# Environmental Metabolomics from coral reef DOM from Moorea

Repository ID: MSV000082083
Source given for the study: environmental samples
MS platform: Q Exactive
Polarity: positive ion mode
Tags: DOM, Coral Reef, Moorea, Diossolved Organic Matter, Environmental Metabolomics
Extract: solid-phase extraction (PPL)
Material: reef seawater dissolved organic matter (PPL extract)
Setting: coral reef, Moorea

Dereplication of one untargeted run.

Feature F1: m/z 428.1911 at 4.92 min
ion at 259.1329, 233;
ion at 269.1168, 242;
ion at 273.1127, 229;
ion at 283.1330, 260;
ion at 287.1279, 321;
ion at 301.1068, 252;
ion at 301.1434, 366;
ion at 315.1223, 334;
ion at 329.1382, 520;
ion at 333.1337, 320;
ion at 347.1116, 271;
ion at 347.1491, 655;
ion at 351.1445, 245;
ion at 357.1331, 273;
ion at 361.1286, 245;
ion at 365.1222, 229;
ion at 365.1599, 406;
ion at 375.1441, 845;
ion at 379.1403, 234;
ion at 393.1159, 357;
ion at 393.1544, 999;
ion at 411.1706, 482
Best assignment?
C20H30NO9+; most likely C20H26O9 as [M+NH4]+. No structure assigned. Confidence 0.97.

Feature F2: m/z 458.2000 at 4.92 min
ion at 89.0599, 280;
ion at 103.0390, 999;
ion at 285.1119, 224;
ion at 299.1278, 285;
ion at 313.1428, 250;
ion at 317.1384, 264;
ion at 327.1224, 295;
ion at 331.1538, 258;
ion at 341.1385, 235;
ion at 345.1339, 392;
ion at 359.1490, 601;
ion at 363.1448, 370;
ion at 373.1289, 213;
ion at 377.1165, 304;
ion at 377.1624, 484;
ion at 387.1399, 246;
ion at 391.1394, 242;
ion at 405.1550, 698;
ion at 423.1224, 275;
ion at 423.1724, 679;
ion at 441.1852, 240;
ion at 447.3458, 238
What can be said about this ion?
Assigned ions: 405.1550 C21H25O8+, 359.1490 C20H23O6+, 103.0390 C4H7O3+. C21H32NO10+; most likely C21H28O10 as [M+NH4]+. No structure assigned. Confidence 0.94.

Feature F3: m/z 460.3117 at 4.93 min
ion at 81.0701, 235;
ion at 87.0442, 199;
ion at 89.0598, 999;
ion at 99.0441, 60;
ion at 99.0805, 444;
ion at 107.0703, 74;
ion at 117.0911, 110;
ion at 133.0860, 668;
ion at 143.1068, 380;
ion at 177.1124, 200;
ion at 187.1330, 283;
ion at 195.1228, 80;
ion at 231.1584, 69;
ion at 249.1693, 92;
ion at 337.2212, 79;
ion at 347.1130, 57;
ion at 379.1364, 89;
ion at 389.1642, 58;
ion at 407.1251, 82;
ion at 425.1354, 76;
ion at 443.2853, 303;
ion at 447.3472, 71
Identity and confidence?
C20H46NO10+; most likely C20H42O10 as [M+NH4]+. No structure assigned. Confidence 0.96.

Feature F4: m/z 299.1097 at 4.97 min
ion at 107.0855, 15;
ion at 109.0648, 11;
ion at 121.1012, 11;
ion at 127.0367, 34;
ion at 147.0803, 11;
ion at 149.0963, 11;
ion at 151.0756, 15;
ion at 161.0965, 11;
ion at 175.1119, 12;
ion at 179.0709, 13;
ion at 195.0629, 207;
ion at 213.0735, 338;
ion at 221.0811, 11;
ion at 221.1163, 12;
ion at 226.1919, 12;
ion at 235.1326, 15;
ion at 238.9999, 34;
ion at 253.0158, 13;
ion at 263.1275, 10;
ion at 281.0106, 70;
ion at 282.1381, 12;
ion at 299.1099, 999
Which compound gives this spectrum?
Assigned ions: 213.0735 C8H14NaO5+, 195.0629 C8H12NaO4+, 151.0756 C9H11O2+, 127.0367 C4H8NaO3+, 107.0855 C8H11+. C12H20NaO7+; most likely C12H20O7 as [M+Na]+. No structure assigned. Confidence 0.96.
Possible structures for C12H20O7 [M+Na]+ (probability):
0.49 3R-[3R-(3R-Hydroxybutyryloxy)-butyryloxy)buteric acid, CC(O)CC(=O)OC(C)CC(=O)OC(C)CC(=O)O
0.51 something else

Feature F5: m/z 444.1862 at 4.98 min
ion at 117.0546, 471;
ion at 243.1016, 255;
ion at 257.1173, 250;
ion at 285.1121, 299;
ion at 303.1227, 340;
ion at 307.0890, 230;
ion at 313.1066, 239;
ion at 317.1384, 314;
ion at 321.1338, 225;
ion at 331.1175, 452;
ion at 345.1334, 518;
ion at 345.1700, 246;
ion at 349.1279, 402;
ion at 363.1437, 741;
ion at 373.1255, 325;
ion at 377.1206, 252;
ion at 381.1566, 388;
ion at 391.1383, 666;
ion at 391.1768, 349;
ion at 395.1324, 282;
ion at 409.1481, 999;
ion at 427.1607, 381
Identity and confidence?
Composition C20H30NO10+; not identified further. Confidence 1.00.
